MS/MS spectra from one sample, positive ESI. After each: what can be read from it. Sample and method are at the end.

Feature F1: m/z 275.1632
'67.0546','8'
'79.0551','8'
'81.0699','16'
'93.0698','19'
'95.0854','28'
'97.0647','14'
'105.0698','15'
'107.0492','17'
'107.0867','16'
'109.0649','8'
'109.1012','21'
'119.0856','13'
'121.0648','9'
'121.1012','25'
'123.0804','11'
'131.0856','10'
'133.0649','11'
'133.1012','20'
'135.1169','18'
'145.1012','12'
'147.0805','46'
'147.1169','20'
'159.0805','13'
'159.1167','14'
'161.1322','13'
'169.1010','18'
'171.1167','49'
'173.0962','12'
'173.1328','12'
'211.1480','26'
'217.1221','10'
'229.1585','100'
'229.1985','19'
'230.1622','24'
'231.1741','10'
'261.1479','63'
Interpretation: Unknown. Elutes at 303 s.

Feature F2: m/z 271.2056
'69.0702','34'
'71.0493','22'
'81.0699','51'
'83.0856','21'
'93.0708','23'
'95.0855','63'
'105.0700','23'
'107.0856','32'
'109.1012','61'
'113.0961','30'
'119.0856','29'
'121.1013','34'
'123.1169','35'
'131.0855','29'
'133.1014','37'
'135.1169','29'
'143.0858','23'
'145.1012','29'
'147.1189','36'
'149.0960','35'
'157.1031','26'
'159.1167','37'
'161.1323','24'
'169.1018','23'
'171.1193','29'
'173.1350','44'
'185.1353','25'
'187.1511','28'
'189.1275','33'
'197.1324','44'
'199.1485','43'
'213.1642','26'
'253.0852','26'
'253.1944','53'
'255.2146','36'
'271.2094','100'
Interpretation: Unassigned. Elutes at 305 s.

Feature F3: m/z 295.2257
'55.0547','32' [C4H7+]
'57.0703','40' [C4H9+]
'67.0545','83' [C5H7+]
'69.0702','57' [C5H9+]
'71.0858','96' [C5H11+]
'79.0544','41' [C6H7+]
'81.0700','100' [C6H9+]
'83.0856','52' [C6H11+]
'91.0551','29' [C7H7+]
'93.0699','64' [C7H9+]
'95.0855','91' [C7H11+]
'97.1012','54' [C7H13+ loss of C11H18O3]
'99.0804','68' [C6H11O+ loss of C12H20O2]
'105.0699','26' [C8H9+ loss of C10H22O3]
'107.0855','64' [C8H11+ loss of C10H20O3]
'109.1012','53' [C8H13+ loss of C10H18O3]
'119.0858','38' [C9H11+ loss of C9H20O3]
'121.1012','73' [C9H13+ loss of C9H18O3]
'123.1169','27' [C9H15+ loss of C9H16O3]
'125.0962','49' [C8H13O+ loss of C10H18O2]
'133.1013','41' [C10H13+ loss of C8H18O3]
'135.1170','51' [C10H15+ loss of C8H16O3]
'137.0599','31' [C8H9O2+ loss of C10H22O]
'145.1013','69' [C11H13+ loss of C7H18O3]
'147.1170','33' [C11H15+ loss of C7H16O3]
'149.1326','27' [C11H17+ loss of C7H14O3]
'151.1118','54' [C10H15O+ loss of C8H16O2]
'161.1324','31' [C12H17+ loss of C6H14O3]
'163.1116','24' [C11H15O+ loss of C7H16O2]
'195.1199','25'
'209.1327','44'
'251.1790','89'
'277.2153','95' [C18H29O2+ loss of H2O]
'278.2239','28'
'279.2315','29'
'295.2254','35' [C18H31O3+ precursor]
Interpretation: The ion is C18H31O3+. Confidence 1.00. Elutes at 305 s.

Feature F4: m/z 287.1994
'55.0547','4'
'57.0703','5' [C4H9+]
'67.0545','7' [C5H7+]
'69.0701','7' [C5H9+]
'81.0700','12' [C6H9+]
'83.0856','7' [C6H11+]
'93.0698','7' [C7H9+ loss of C12H18O2]
'95.0855','29' [C7H11+ loss of C12H16O2]
'97.1012','5' [C7H13+ loss of C12H14O2]
'105.0699','6' [C8H9+ loss of C11H18O2]
'107.0855','9' [C8H11+ loss of C11H16O2]
'109.1012','27' [C8H13+ loss of C11H14O2]
'119.0856','17' [C9H11+ loss of C10H16O2]
'121.1012','16' [C9H13+ loss of C10H14O2]
'123.1169','6' [C9H15+ loss of C10H12O2]
'131.0857','4' [C10H11+ loss of C9H16O2]
'133.1013','14' [C10H13+ loss of C9H14O2]
'135.1170','9' [C10H15+ loss of C9H12O2]
'143.0855','4' [C11H11+ loss of C8H16O2]
'145.1012','13' [C11H13+ loss of C8H14O2]
'147.1168','16' [C11H15+ loss of C8H12O2]
'149.1325','6' [C11H17+ loss of C8H10O2]
'157.1012','4' [C12H13+ loss of C7H14O2]
'159.1168','23' [C12H15+ loss of C7H12O2]
'171.1166','12' [C13H15+ loss of C6H12O2]
'173.1327','5' [C13H17+ loss of C6H10O2]
'185.1327','17' [C14H17+ loss of C5H10O2]
'193.1225','5' [C12H17O2+ loss of C7H10]
'199.1483','7' [C15H19+ loss of C4H8O2]
'205.1953','5' [C15H25+ loss of C4H2O2]
'213.1635','6' [C16H21+ loss of C3H6O2]
'241.1713','4'
'241.1948','100' [C18H25+ loss of CH2O2]
'242.1982','23'
'243.2111','4' [C18H27+ loss of CO2]
'269.1894','11' [C19H25O+ loss of H2O]
Interpretation: The ion is C19H27O2+. Confidence 1.00. Elutes at 305 s.

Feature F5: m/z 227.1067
'57.0708','4' [C4H9+ loss of C11H6O2]
'67.0552','3' [C5H7+ loss of C10H8O2]
'69.0708','5' [C5H9+ loss of C10H6O2]
'81.0699','4' [C6H9+ loss of C9H6O2]
'83.0865','3'
'91.0551','19' [C7H7+ loss of C8H8O2]
'93.0709','3' [C7H9+ loss of C8H6O2]
'95.0864','5' [C7H11+ loss of C8H4O2]
'97.0285','4' [C5H5O2+ loss of C10H10]
'97.1021','2'
'103.0555','4' [C8H7+ loss of C7H8O2]
'105.0711','5' [C8H9+ loss of C7H6O2]
'107.0503','3' [C7H7O+ loss of C8H8O]
'107.0865','3' [C8H11+ loss of C7H4O2]
'109.1026','5'
'113.9651','3'
'117.0699','33' [C9H9+ loss of C6H6O2]
'118.0735','4'
'121.0649','17' [C8H9O+ loss of C7H6O]
'121.1015','4'
'123.0442','5' [C7H7O2+ loss of C8H8]
'123.1186','2'
'129.0716','6'
'131.0856','6' [C10H11+ loss of C5H4O2]
'135.0459','5'
'135.1186','3'
'141.0720','3'
'143.0857','10' [C11H11+ loss of C4H4O2]
'149.0598','28' [C9H9O2+ loss of C6H6]
'167.0879','7'
'181.1032','2'
'194.0762','3'
'195.0801','5' [C14H11O+ loss of CH4O]
'209.0995','3'
'212.0839','4'
'227.1066','100' [C15H15O2+ precursor]
Interpretation: The ion is C15H15O2+. Confidence 1.00. Elutes at 306 s.

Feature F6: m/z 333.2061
'57.0340','41' [C3H5O+]
'57.0703','26' [C4H9+]
'69.0702','50' [C5H9+]
'71.0858','24' [C5H11+]
'75.0442','38' [C3H7O2+]
'81.0700','42' [C6H9+]
'83.0856','50' [C6H11+]
'93.0546','45' [C3H9O3+]
'93.0699','28' [C7H9+]
'95.0855','55' [C7H11+]
'97.1012','52' [C7H13+]
'105.0700','26' [C8H9+]
'107.0491','24' [C7H7O+]
'107.0855','36' [C8H11+]
'109.1012','59' [C8H13+]
'111.1168','27' [C8H15+]
'119.0858','28' [C9H11+]
'121.1012','38' [C9H13+]
'123.1169','29' [C9H15+]
'133.1011','34' [C10H13+]
'135.1169','26' [C10H15+ loss of C10H14O4]
'145.1014','31' [C11H13+ loss of C9H16O4]
'147.1169','34' [C11H15+ loss of C9H14O4]
'159.1166','30' [C12H15+ loss of C8H14O4]
'173.1324','30' [C13H17+ loss of C7H12O4]
'193.1222','25' [C12H17O2+ loss of C8H12O2]
'201.1642','47' [C15H21+ loss of C5H8O4]
'251.1794','22' [C19H23+ loss of CH6O4]
'253.1944','27' [C19H25+ loss of CH4O4]
'269.1894','69' [C19H25O+ loss of CH2O2 + H2O]
'271.2049','34' [C19H27O+ loss of CH2O3]
'287.2003','58' [C19H27O2+ loss of CH2O2]
'299.2004','22'
'315.1950','59' [C20H27O3+ loss of H2O]
'317.2102','27'
'333.2054','100' [C20H29O4+ precursor]
Interpretation: The ion is C20H29O4+. Confidence 1.00. Elutes at 306 s.

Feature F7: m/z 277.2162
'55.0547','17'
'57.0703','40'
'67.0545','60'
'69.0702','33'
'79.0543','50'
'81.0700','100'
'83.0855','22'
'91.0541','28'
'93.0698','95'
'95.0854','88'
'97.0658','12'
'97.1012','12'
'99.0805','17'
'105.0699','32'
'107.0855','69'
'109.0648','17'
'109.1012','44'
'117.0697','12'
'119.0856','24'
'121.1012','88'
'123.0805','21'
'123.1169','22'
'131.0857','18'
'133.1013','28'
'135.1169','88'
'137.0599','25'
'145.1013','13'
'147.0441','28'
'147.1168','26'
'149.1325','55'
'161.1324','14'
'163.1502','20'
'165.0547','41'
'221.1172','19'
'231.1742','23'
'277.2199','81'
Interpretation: No annotation. Elutes at 307 s.

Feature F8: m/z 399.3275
'60.0812','12'
'67.0545','8' [C5H7+]
'69.0701','12' [C5H9+]
'81.0699','32' [C6H9+]
'83.0856','11' [C6H11+]
'85.0284','100' [C4H5O2+]
'86.0317','12'
'93.0698','13' [C7H9+]
'95.0854','40' [C7H11+]
'97.1011','12' [C7H13+]
'105.0698','13' [C8H9+]
'107.0855','24' [C8H11+]
'109.1012','28' [C8H13+]
'119.0856','17' [C9H11+]
'121.1012','23' [C9H13+]
'123.1168','13' [C9H15+]
'133.1011','20' [C10H13+]
'135.1169','29' [C10H15+]
'145.1012','15' [C11H13+]
'147.1169','28' [C11H15+]
'149.1325','18' [C11H17+]
'159.1167','14' [C12H15+]
'161.1323','30' [C12H17+]
'163.1481','13' [C12H19+]
'173.1325','11' [C13H17+]
'175.1481','21' [C13H19+]
'189.1638','16' [C14H21+]
'201.1638','15' [C15H21+ loss of C12H22O2]
'203.1794','14' [C15H23+ loss of C12H20O2]
'215.1793','23' [C16H23+ loss of C11H20O2]
'229.1949','10' [C17H25+ loss of C10H18O2]
'243.2102','11' [C18H27+ loss of C9H16O2]
'255.2105','9' [C19H27+ loss of C8H16O2]
'257.2260','10' [C19H29+ loss of C8H14O2]
'383.3309','37'
'399.3271','78' [C27H43O2+ precursor]
Interpretation: The ion is C27H43O2+. Confidence 0.98. Elutes at 307 s.

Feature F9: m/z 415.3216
'69.0702','6' [C5H9+]
'81.0700','16' [C6H9+]
'83.0855','6' [C6H11+]
'93.0698','7' [C7H9+]
'95.0854','16' [C7H11+]
'97.1011','6' [C7H13+]
'105.0699','6' [C8H9+]
'106.0499','14'
'107.0855','11' [C8H11+]
'109.1012','12' [C8H13+]
'119.0856','100' [C9H11+]
'120.0889','12'
'121.1012','11' [C9H13+]
'123.1169','6' [C9H15+]
'133.1012','8' [C10H13+]
'135.0805','5' [C9H11O+]
'135.1170','10' [C10H15+]
'145.0609','28'
'145.1012','8' [C11H13+]
'147.1170','11' [C11H15+]
'149.1323','7' [C11H17+]
'159.1169','10' [C12H15+]
'161.1324','11' [C12H17+]
'173.1323','5' [C13H17+]
'175.1483','8' [C13H19+]
'187.1481','6' [C14H19+]
'189.1637','5' [C14H21+]
'201.1638','7' [C15H21+]
'213.1639','7' [C16H21+]
'215.1795','7' [C16H23+]
'237.2210','7' [C16H29O+ loss of C11H14O2]
'255.2102','6' [C19H27+ loss of C8H16O3]
'312.2517','9'
'397.3102','23' [C27H41O2+ loss of H2O]
'398.3135','8'
'399.3325','13'
Interpretation: The ion is C27H43O3+. Confidence 1.00. Elutes at 309 s.

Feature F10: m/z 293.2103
'55.0547','18' [C4H7+]
'57.0703','24' [C4H9+]
'67.0545','27' [C5H7+]
'69.0701','38' [C5H9+]
'71.0858','32' [C5H11+]
'79.0543','12' [C6H7+]
'81.0700','52' [C6H9+]
'83.0856','39' [C6H11+]
'85.1013','9' [C6H13+]
'91.0541','8' [C7H7+]
'93.0699','30' [C7H9+]
'95.0491','17' [C6H7O+ loss of C12H22O2]
'95.0855','70' [C7H11+ loss of C11H18O3]
'97.0648','12' [C6H9O+ loss of C12H20O2]
'97.1011','26' [C7H13+ loss of C11H16O3]
'99.0804','18' [C6H11O+ loss of C12H18O2]
'105.0710','9' [C8H9+ loss of C10H20O3]
'107.0855','28' [C8H11+ loss of C10H18O3]
'109.1012','40' [C8H13+ loss of C10H16O3]
'111.0805','9' [C7H11O+ loss of C11H18O2]
'111.1168','14' [C8H15+ loss of C10H14O3]
'119.0856','11' [C9H11+ loss of C9H18O3]
'121.1013','21' [C9H13+ loss of C9H16O3]
'123.0820','10'
'123.1168','20' [C9H15+ loss of C9H14O3]
'125.0962','12' [C8H13O+ loss of C10H16O2]
'133.1013','11' [C10H13+ loss of C8H16O3]
'135.1169','22' [C10H15+ loss of C8H14O3]
'149.1325','33' [C11H17+ loss of C7H12O3]
'151.1117','41' [C10H15O+ loss of C8H14O2]
'163.1116','10' [C11H15O+ loss of C7H14O2]
'163.1481','12' [C12H19+ loss of C6H10O3]
'165.1274','8' [C11H17O+ loss of C7H12O2]
'275.1999','16' [C18H27O2+ loss of H2O]
'277.2153','21'
'293.2103','100' [C18H29O3+ precursor]
Interpretation: The ion is C18H29O3+. Confidence 1.00. Elutes at 309 s.

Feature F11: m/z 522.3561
'60.0811','3'
'86.0964','11' [C5H12N+]
'104.1069','10' [C5H14NO+]
'124.9999','5' [C2H6O4P+]
'184.0734','100' [C5H15NO4P+]
'185.0769','6'
'522.3558','2' [C26H53NO7P+ precursor]
Interpretation: LPC 18:1, C26H52NO7P, [M+H]+; lysophosphatidylcholine by its class-specific fragments. Elutes at 313 s.

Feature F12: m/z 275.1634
'57.0703','5' [C4H9+]
'67.0545','8' [C5H7+]
'69.0702','8' [C5H9+]
'79.0543','7' [C6H7+ loss of C11H16O3]
'81.0700','17' [C6H9+ loss of C11H14O3]
'83.0857','6' [C6H11+ loss of C11H12O3]
'93.0699','17' [C7H9+ loss of C10H14O3]
'95.0855','17' [C7H11+ loss of C10H12O3]
'97.0648','12' [C6H9O+ loss of C11H14O2]
'105.0700','10' [C8H9+ loss of C9H14O3]
'107.0493','5' [C7H7O+ loss of C10H16O2]
'107.0856','16' [C8H11+ loss of C9H12O3]
'109.1013','13' [C8H13+ loss of C9H10O3]
'119.0857','8' [C9H11+ loss of C8H12O3]
'121.1013','19' [C9H13+ loss of C8H10O3]
'123.0804','6' [C8H11O+ loss of C9H12O2]
'123.1170','5' [C9H15+ loss of C8H8O3]
'131.0858','6' [C10H11+ loss of C7H12O3]
'133.1014','10' [C10H13+ loss of C7H10O3]
'135.1171','12' [C10H15+ loss of C7H8O3]
'145.1013','8' [C11H13+ loss of C6H10O3]
'147.0805','11' [C10H11O+ loss of C7H12O2]
'147.1170','11' [C11H15+ loss of C6H8O3]
'149.1325','14' [C11H17+ loss of C6H6O3]
'159.1170','6' [C12H15+ loss of C5H8O3]
'163.1483','6' [C12H19+ loss of C5H4O3]
'169.1010','6' [C13H13+ loss of C4H10O3]
'171.1169','13' [C13H15+ loss of C4H8O3]
'173.0965','10' [C12H13O+ loss of C5H10O2]
'187.1482','6' [C14H19+ loss of C3H4O3]
'211.1483','15' [C16H19+ loss of CH2O2 + H2O]
'229.1586','39' [C16H21O+ loss of CH2O2]
'230.1631','9'
'231.1744','8' [C16H23O+ loss of CO2]
'261.1481','17' [C16H21O3+ loss of CH2]
'275.1638','100' [C17H23O3+ precursor]
Interpretation: Ion formula probably C17H23O3+. Confidence 0.80. Elutes at 315 s.

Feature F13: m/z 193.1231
'55.0550','3'
'57.0707','2'
'58.0656','26'
'67.0551','7' [C5H7+ loss of C7H10O2]
'69.0706','2'
'79.0552','6' [C6H7+ loss of C6H10O2]
'81.0700','15' [C6H9+ loss of C6H8O2]
'91.0551','6' [C7H7+ loss of C5H10O2]
'93.0700','14' [C7H9+ loss of C5H8O2]
'95.0492','11' [C6H7O+ loss of C6H10O]
'95.0867','11' [C7H11+ loss of C5H6O2]
'105.0711','16' [C8H9+ loss of C4H8O2]
'107.0502','2'
'107.0858','9' [C8H11+ loss of C4H6O2]
'109.1024','2'
'119.0856','9' [C9H11+ loss of C3H6O2]
'121.1025','5' [C9H13+ loss of C3H4O2]
'123.0814','3'
'131.0871','2'
'133.0668','5'
'133.1014','10' [C10H13+ loss of C2H4O2]
'135.0443','76' [C8H7O2+ loss of C4H10]
'135.1171','12' [C10H15+ loss of C2H2O2]
'147.1170','100' [C11H15+ loss of CH2O2]
'148.1209','13'
'149.0616','6'
'149.1326','12' [C11H17+ loss of CO2]
'159.1180','2'
'161.0612','2'
'165.1275','9' [C11H17O+ loss of CO]
'167.0703','13'
'175.1142','2'
'175.1497','2'
'177.0561','4'
'177.1294','4'
'193.1227','26' [C12H17O2+ precursor]
Interpretation: C12H17O2+; most likely C12H16O2 as [M+H]+. No structure assigned. Confidence 0.93. Elutes at 316 s.
Ranked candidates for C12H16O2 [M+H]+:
10% Senkyunolide A, CCCCC1OC(=O)C2=C1CCC=C2
8% 5-methyl-2-oxatricyclo[6.3.1.04,12]dodec-7-en-3-one, CC1CC=C2CCCC3OC(=O)C1C23
3% CCC1(C)C2OC(=O)C3C=CCCC321
79% not listed

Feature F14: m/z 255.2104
'55.0547','13' [C4H7+]
'57.0703','22' [C4H9+ loss of C15H18]
'67.0546','9' [C5H7+ loss of C14H20]
'69.0702','21' [C5H9+ loss of C14H18]
'71.0858','15' [C5H11+ loss of C14H16]
'81.0700','22' [C6H9+ loss of C13H18]
'83.0856','24' [C6H11+ loss of C13H16]
'85.1013','11' [C6H13+ loss of C13H14]
'93.0699','14' [C7H9+ loss of C12H18]
'95.0855','25' [C7H11+ loss of C12H16]
'97.0649','7'
'97.1013','19' [C7H13+ loss of C12H14]
'107.0856','14' [C8H11+ loss of C11H16]
'109.1013','25' [C8H13+ loss of C11H14]
'111.0804','7'
'121.1012','16' [C9H13+ loss of C10H14]
'123.1170','23' [C9H15+ loss of C10H12]
'125.0965','6'
'131.0858','16' [C10H11+ loss of C9H16]
'133.1013','11' [C10H13+ loss of C9H14]
'135.1171','13' [C10H15+ loss of C9H12]
'143.0858','8' [C11H11+ loss of C8H16]
'145.1015','8' [C11H13+ loss of C8H14]
'147.1170','9' [C11H15+ loss of C8H12]
'149.1325','14' [C11H17+ loss of C8H10]
'157.1011','8' [C12H13+ loss of C7H14]
'159.1190','10'
'161.1325','7' [C12H17+ loss of C7H10]
'163.1481','9' [C12H19+ loss of C7H8]
'171.1169','8' [C13H15+ loss of C6H12]
'173.1328','36' [C13H17+ loss of C6H10]
'174.1365','7'
'185.1329','23' [C14H17+ loss of C5H10]
'199.1487','16' [C15H19+ loss of C4H8]
'219.2109','12'
'255.2105','100' [C19H27+ precursor]
Interpretation: The ion is C19H27+. Confidence 1.00. Elutes at 318 s.

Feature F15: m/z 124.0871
'55.0547','1' [C4H7+ loss of C2H3N3]
'67.0546','1' [C5H7+ loss of CH3N3]
'69.0702','4' [C5H9+ loss of CHN3]
'79.0551','1'
'80.0496','1' [C5H6N+ loss of CH4N2]
'81.0700','2'
'83.0605','6' [C4H7N2+ loss of C2H3N]
'83.0858','1'
'84.0445','3'
'84.0557','1' [C3H6N3+ loss of C3H4]
'84.9600','1'
'95.0501','1'
'96.0444','1'
'97.0770','1' [C5H9N2+ loss of HCN]
'107.0605','3' [C6H7N2+ loss of NH3]
'124.0872','100' [C6H10N3+ precursor]
Interpretation: The ion is C6H10N3+. Confidence 1.00. Elutes at 318 s.

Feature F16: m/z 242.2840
'55.0547','1'
'57.0703','45' [C4H9+ loss of C12H27N]
'58.0737','2'
'69.0702','1'
'71.0858','34' [C5H11+ loss of C11H25N]
'72.0892','2'
'81.0699','1'
'83.0856','1'
'85.1012','22' [C6H13+ loss of C10H23N]
'86.1046','2'
'91.0543','1'
'95.0855','2'
'99.1168','1'
'105.0334','1'
'105.0700','1'
'107.0856','1'
'109.1013','1'
'119.0858','1'
'121.1014','1'
'135.1172','1'
'147.1168','1'
'149.1325','1'
'159.1165','1'
'161.1326','1'
'173.1326','1'
'187.1483','1'
'197.1335','1'
'242.2841','100' [C16H36N+ precursor]
Interpretation: The ion is C16H36N+. Confidence 1.00. Elutes at 318 s.

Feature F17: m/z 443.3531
'55.0547','5' [C4H7+]
'57.0704','5' [C4H9+]
'59.0496','11' [C3H7O+]
'67.0546','5' [C5H7+]
'69.0702','18' [C5H9+]
'71.0858','4' [C5H11+]
'81.0700','25' [C6H9+]
'83.0856','9' [C6H11+]
'93.0699','6' [C7H9+]
'95.0855','24' [C7H11+]
'97.0649','5' [C6H9O+]
'97.1012','5' [C7H13+]
'107.0855','7' [C8H11+]
'109.1012','18' [C8H13+]
'119.0857','5' [C9H11+]
'121.1014','10' [C9H13+]
'123.1168','10' [C9H15+]
'133.1030','6'
'135.1172','7' [C10H15+]
'137.1327','8' [C10H17+]
'147.1169','7' [C11H15+]
'149.0962','38' [C10H13O+]
'149.1324','5' [C11H17+]
'150.0997','5'
'159.1167','8' [C12H15+]
'161.1323','5' [C12H17+]
'165.0911','100' [C10H13O2+]
'166.0946','11'
'173.1327','5' [C13H17+]
'177.0913','5' [C11H13O2+]
'191.1067','6' [C12H15O2+]
'203.1071','5' [C13H15O2+]
'205.1224','12' [C13H17O2+]
'231.1385','5' [C15H19O2+]
'425.3428','11' [C29H45O2+ loss of H2O]
'443.3560','5' [C29H47O3+ precursor]
Interpretation: The ion is C29H47O3+. Confidence 1.00. Elutes at 320 s.
Ranked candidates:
14% 13'-carboxy-alpha-tocopherol, Cc1c(C)c2c(c(C)c1O)CCC(C)(CCCC(C)CCCC(C)CCCC(C)C(=O)O)O2 as [M+H-H2O]+
13% CC(C)=CCCC(C)=CCCC(C)=CCCC(C)(O)CCc1c(C)c(O)c(C)c(C)c1O as [M+H]+
73% not listed

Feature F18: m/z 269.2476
'55.0547','32' [C4H7+]
'57.0703','98' [C4H9+]
'67.0545','32' [C5H7+]
'69.0702','92' [C5H9+]
'71.0858','72' [C5H11+ loss of C12H22O2]
'81.0700','85' [C6H9+ loss of C11H24O2]
'83.0856','82' [C6H11+ loss of C11H22O2]
'85.1012','40' [C6H13+ loss of C11H20O2]
'93.0698','34' [C7H9+ loss of C10H24O2]
'95.0855','100' [C7H11+ loss of C10H22O2]
'97.0648','28' [C6H9O+ loss of C11H24O]
'97.1012','71' [C7H13+ loss of C10H20O2]
'107.0855','49' [C8H11+ loss of C9H22O2]
'109.1013','86' [C8H13+ loss of C9H20O2]
'111.0806','19' [C7H11O+ loss of C10H22O]
'111.1169','25' [C8H15+ loss of C9H18O2]
'119.0856','16' [C9H11+ loss of C8H22O2]
'121.1013','63' [C9H13+ loss of C8H20O2]
'123.1169','56' [C9H15+ loss of C8H18O2]
'125.0962','25' [C8H13O+ loss of C9H20O]
'133.1014','17' [C10H13+ loss of C7H20O2]
'135.1169','67' [C10H15+ loss of C7H18O2]
'137.1329','23' [C10H17+ loss of C7H16O2]
'139.1121','21' [C9H15O+ loss of C8H18O]
'145.1013','17'
'147.1170','19' [C11H15+ loss of C6H18O2]
'149.0961','28'
'149.1326','49'
'153.1276','19' [C10H17O+ loss of C7H16O]
'159.1189','18'
'163.1481','38'
'173.1326','26'
'177.1664','17'
'185.1328','16'
'233.2261','43' [C17H29+ loss of 2 H2O]
'251.2366','18' [C17H31O+ loss of H2O]
Interpretation: The ion is C17H33O2+. Confidence 1.00. Elutes at 322 s.

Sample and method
Source: Mus musculus
Acquired on: Q-Exactive
Study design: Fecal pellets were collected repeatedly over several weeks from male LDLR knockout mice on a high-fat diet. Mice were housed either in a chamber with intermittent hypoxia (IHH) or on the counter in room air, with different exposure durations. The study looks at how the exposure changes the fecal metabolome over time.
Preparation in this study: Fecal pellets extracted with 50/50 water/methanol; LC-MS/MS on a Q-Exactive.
Genotype: LDLR knockout
Latitude and longitude as deposited: 32.84 N, 117.26 W
Time: collection 15
Medium: high-fat diet
Cage: 2
Extract: 50/50 water/methanol
Setting: In chamber
Dose: 8 weeks
Material: feces
Treatment: intermittent hypoxia (IHH)
Data set: Mouse Fecal Metabolites
Accession: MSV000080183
